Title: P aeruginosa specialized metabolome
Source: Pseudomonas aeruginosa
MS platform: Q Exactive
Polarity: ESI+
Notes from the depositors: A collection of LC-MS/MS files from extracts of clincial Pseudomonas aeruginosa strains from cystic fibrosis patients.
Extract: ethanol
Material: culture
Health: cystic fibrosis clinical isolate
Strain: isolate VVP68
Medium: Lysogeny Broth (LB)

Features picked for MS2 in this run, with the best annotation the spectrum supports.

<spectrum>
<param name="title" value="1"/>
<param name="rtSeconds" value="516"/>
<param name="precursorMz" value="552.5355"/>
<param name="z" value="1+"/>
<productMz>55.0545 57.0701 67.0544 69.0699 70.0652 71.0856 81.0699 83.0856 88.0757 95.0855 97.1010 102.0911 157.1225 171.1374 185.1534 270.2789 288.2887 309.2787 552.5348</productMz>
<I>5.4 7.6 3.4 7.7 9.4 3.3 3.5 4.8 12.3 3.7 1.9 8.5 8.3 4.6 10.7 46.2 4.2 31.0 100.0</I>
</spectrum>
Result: Fragments: 309.2787 C20H37O2+, 270.2789 C17H36NO+, 88.0757 C4H10NO+. Tentative composition C35H70NO3+.

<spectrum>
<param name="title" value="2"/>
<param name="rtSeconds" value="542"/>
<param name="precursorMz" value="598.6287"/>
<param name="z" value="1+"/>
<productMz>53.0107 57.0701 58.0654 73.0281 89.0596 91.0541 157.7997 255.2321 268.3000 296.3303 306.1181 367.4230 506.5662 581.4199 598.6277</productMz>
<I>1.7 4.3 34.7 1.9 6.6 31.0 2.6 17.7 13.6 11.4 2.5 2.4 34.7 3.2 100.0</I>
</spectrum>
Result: Peaks explained: 506.5662 C35H72N+, 91.0541 C7H7+, 58.0654 C3H8N+. C42H80N+; most likely C42H80N as [M]+. No structure assigned. Likely class: Benzene and substituted derivatives.
Possible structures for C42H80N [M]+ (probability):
- CCCCCCCCCCCCCCCCCC[N+](C)(CCCCCCCCCCCCCCCC)Cc1ccccc1 (in silico), p=19%
- benzyl-di(heptadecyl)-methylazanium, CCCCCCCCCCCCCCCCC[N+](C)(CCCCCCCCCCCCCCCCC)Cc1ccccc1, p=7%
- something else, p=74%

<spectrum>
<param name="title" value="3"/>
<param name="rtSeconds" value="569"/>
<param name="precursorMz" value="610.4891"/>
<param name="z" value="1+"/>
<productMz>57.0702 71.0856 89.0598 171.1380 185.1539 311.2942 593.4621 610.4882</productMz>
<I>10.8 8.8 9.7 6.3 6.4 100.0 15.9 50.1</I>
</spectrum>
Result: Main product ions: 593.4621 C32H65O9+, 311.2942 C20H39O2+, 57.0702 C4H9+. C32H68NO9+; most likely C32H64O9 as [M+NH4]+. No structure assigned.
Possible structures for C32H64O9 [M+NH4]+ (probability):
- CCCCCCCCCCCCCCCCCC(=O)OCCOCCOCCOCCOCCOCCOCCO, p=44%
- something else, p=56%

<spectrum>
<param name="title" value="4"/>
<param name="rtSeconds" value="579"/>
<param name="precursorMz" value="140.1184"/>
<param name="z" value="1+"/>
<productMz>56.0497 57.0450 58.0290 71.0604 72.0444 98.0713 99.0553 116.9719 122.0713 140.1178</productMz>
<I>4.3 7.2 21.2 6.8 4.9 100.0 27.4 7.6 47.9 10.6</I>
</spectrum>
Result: Main product ions: 98.0713 C4H8N3+, 71.0604 C3H7N2+, 57.0450 C2H5N2+, 56.0497 C3H6N+. The ion is C7H14N3+.
